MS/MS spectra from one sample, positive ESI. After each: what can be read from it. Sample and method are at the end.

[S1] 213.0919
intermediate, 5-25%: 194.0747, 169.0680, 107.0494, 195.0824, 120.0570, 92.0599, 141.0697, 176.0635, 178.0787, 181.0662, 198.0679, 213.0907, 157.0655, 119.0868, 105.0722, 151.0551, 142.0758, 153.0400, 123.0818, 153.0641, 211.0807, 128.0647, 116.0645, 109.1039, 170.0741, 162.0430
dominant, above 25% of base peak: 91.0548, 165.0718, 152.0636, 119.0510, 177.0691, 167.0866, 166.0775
C14H13O2+; most likely C14H12O2 as [M+H]+. No structure assigned. Confidence 0.90. Eluted at 3.9 min.
Possible structures for C14H12O2 [M+H]+ (probability): 3-[(E)-2-(4-hydroxyphenyl)ethenyl]phenol, Oc1ccc(C=Cc2cccc(O)c2)cc1: 0.08; stilbene-4,4'-diol, Oc1ccc(C=Cc2ccc(O)cc2)cc1: 0.07; none of these: 0.85
Peak assignments: 91.0548: C7H7+; 107.0494: C7H7O+; 119.0510: C8H7O+; 141.0697: C11H9+; 151.0551: C12H7+; 157.0655: C11H9O+; 165.0718: C13H9+; 167.0866: C13H11+; 181.0662: C13H9O+; 195.0824: C14H11O+; 213.0907: precursor

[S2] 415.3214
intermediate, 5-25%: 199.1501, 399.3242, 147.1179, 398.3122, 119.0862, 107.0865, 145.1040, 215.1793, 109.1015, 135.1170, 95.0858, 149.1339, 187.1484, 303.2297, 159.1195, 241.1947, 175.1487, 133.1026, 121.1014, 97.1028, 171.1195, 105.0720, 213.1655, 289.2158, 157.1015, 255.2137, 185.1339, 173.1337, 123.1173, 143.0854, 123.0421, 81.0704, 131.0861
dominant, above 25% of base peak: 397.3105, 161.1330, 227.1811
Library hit: trihydroxycholestanoic acid; C27H46O5; [M+H-2H2O]+; CC(CCCC(C)C1CCC2C3C(O)CC4CC(O)CCC4(C)C3CC(O)C12C)C(=O)O. Eluted at 6.5 min.
Peak assignments: 95.0858: C7H11+; 105.0720: C8H9+; 107.0865: C8H11+; 109.1015: C8H13+; 119.0862: C9H11+; 121.1014: C9H13+; 123.1173: C9H15+; 131.0861: C10H11+; 133.1026: C10H13+; 135.1170: C10H15+; 143.0854: C11H11+; 147.1179: C11H15+; 149.1339: C11H17+; 157.1015: C12H13+; 161.1330: C12H17+; 171.1195: C13H15+; 173.1337: C13H17+; 175.1487: C13H19+; 185.1339: C14H17+; 187.1484: C14H19+; 199.1501: C15H19+; 213.1655: C16H21+; 215.1793: C16H23+; 227.1811: C17H23+; 241.1947: C18H25+; 255.2137: C19H27+; 289.2158: C19H29O2+; 397.3105: C27H41O2+

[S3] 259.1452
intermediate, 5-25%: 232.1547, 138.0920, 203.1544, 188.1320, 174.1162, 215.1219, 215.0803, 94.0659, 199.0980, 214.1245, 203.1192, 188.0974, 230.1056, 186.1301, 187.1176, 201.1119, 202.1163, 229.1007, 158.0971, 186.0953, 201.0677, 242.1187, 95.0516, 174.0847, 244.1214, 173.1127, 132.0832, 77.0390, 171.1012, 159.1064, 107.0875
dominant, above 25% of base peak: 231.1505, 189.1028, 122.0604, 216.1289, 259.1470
Best ion formula, uncertain: C15H19N2O2+. Confidence 0.75. Eluted at 4.6 min.
Peak assignments: 77.0390: C6H5+; 94.0659: C6H8N+; 107.0875: C8H11+; 122.0604: C7H8NO+; 132.0832: C9H10N+; 138.0920: C8H12NO+; 158.0971: C11H12N+; 186.1301: C13H16N+; 189.1028: C11H13N2O+; 201.0677: C11H9N2O2+; 203.1192: C12H15N2O+; 203.1544: C13H19N2+; 214.1245: C14H16NO+; 229.1007: C13H13N2O2+; 231.1505: C14H19N2O+; 242.1187: C15H16NO2+; 259.1470: precursor

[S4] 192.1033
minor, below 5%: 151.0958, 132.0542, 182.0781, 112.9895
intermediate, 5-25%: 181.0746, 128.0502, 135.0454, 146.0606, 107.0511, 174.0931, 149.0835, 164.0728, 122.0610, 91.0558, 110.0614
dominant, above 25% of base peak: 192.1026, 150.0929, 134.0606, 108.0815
Composition C11H14NO2+; not identified further. Confidence 1.00. Eluted at 2.7 min.
Peak assignments: 91.0558: C7H7+; 107.0511: C7H7O+; 108.0815: C7H10N+; 110.0614: C6H8NO+; 122.0610: C7H8NO+; 128.0502: C9H6N+; 134.0606: C8H8NO+; 135.0454: C8H7O2+; 146.0606: C9H8NO+; 150.0929: C9H12NO+; 164.0728: C9H10NO2+; 174.0931: C11H12NO+; 192.1026: precursor

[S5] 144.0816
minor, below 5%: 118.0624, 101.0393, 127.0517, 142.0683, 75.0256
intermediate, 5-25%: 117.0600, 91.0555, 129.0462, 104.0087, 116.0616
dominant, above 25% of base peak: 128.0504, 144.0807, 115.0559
Composition C10H10N+; not identified further. Confidence 1.00. Eluted at 1.5 min.
Peak assignments: 91.0555: C7H7+; 101.0393: C8H5+; 115.0559: C9H7+; 128.0504: C9H6N+; 144.0807: precursor

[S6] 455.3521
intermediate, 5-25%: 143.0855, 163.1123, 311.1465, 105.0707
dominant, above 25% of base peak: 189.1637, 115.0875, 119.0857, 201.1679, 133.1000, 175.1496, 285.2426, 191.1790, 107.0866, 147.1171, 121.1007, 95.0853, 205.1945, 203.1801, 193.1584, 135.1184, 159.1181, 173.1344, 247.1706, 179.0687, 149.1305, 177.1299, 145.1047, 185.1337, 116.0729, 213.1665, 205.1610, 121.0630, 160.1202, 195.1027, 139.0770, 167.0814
Composition C30H47O3+; not identified further. Class: Prenol lipids. Confidence 1.00. Eluted at 5.8 min.
Possible structures (probability): Maslinic acid, CC1(C)CCC2(C(=O)O)CCC3(C)C(=CCC4C5(C)CC(O)C(O)C(C)(C)C5CCC43C)C2C1 as [M+H-H2O]+: 0.20; Corosolic acid, CC1CCC2(C(=O)O)CCC3(C)C(=CCC4C5(C)CC(O)C(O)C(C)(C)C5CCC43C)C2C1C as [M+H-H2O]+: 0.13; 3-Hydroxy-11-ursen-28,13-olide, CC1CCC23CCC4(C)C5(C)CCC6C(C)(C)C(O)CCC6(C)C5C=CC4(OC2=O)C3C1C as [M+H]+: 0.05; Echinocystic acid, CC1(C)CCC2(C(=O)O)C(O)CC3(C)C(=CCC4C5(C)CCC(O)C(C)(C)C5CCC43C)C2C1 as [M+H-H2O]+: 0.04; Micromeric acid, C=C1CCC2(C(=O)O)CCC3(C)C(=CCC4C5(C)CCC(O)C(C)(C)C5CCC43C)C2C1C as [M+H]+: 0.03; none of these: 0.55
Peak assignments: 95.0853: C7H11+; 105.0707: C8H9+; 107.0866: C8H11+; 119.0857: C9H11+; 121.1007: C9H13+; 135.1184: C10H15+; 139.0770: C8H11O2+; 143.0855: C11H11+; 147.1171: C11H15+; 159.1181: C12H15+; 163.1123: C11H15O+; 173.1344: C13H17+; 175.1496: C13H19+; 177.1299: C12H17O+; 185.1337: C14H17+; 189.1637: C14H21+; 193.1584: C13H21O+; 195.1027: C11H15O3+; 203.1801: C15H23+; 205.1610: C14H21O+; 213.1665: C16H21+; 247.1706: C16H23O2+; 285.2426: C17H33O3+

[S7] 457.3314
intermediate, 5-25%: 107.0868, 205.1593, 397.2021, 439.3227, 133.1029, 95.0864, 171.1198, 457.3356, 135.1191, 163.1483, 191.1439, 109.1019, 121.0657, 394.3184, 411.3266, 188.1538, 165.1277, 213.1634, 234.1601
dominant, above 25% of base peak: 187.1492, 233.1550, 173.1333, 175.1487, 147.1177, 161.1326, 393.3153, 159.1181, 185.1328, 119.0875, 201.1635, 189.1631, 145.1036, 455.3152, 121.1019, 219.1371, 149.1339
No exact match. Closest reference: Platanic acid, CC(=O)C1CCC2(C(=O)O)CCC3(C)C(CCC4C5(C)CCC(O)C(C)(C)C5CCC43C)C12 ([M+H]+ 459.3469), shifted by -2.0157 (-H2). Likely C29H44O4, observed as [M+H]+. Treat the relationship as a lead only. Eluted at 6.4 min.
Peak assignments: 95.0864: C7H11+; 107.0868: C8H11+; 109.1019: C8H13+; 119.0875: C9H11+; 121.1019: C9H13+; 133.1029: C10H13+; 135.1191: C10H15+; 145.1036: C11H13+; 147.1177: C11H15+; 149.1339: C11H17+; 159.1181: C12H15+; 161.1326: C12H17+; 163.1483: C12H19+; 173.1333: C13H17+; 175.1487: C13H19+; 185.1328: C14H17+; 187.1492: C14H19+; 191.1439: C13H19O+; 201.1635: C15H21+; 205.1593: C14H21O+; 213.1634: C16H21+; 233.1550: C15H21O2+; 393.3153: C28H41O+; 411.3266: C28H43O2+; 439.3227: C29H43O3+; 457.3356: precursor

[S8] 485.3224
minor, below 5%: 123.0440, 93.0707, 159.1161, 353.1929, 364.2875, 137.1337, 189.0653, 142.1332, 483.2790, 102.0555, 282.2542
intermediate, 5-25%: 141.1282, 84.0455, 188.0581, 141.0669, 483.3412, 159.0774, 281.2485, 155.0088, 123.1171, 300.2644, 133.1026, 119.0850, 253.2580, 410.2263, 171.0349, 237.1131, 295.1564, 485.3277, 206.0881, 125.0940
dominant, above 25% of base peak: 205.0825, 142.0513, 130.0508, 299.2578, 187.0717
C25H45N2O7+; most likely C25H44N2O7 as [M+H]+. No structure assigned. Class: Carboxylic acids and derivatives. Confidence 0.96. Eluted at 6.0 min.
Peak assignments: 84.0455: C4H6NO+; 93.0707: C7H9+; 102.0555: C4H8NO2+; 119.0850: C9H11+; 123.1171: C9H15+; 130.0508: C5H8NO3+; 133.1026: C10H13+; 137.1337: C10H17+; 141.0669: C6H9N2O2+; 141.1282: C9H17O+; 142.0513: C6H8NO3+; 155.0088: C5H3N2O4+; 159.0774: C6H11N2O3+; 187.0717: C7H11N2O4+; 188.0581: C7H10NO5+; 205.0825: C7H13N2O5+; 281.2485: C18H33O2+; 295.1564: C16H23O5+; 299.2578: C18H35O3+; 364.2875: C22H38NO3+; 485.3277: precursor

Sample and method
Source: Ceratotherium simum simum
MS platform: maXis
Study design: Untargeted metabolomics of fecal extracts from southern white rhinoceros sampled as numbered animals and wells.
Material: feces
Method: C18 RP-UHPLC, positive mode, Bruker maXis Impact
Extract: methanol
Project: SD Zoo - TheWilds - Maxis
Keywords: Rhino, fecal
Repository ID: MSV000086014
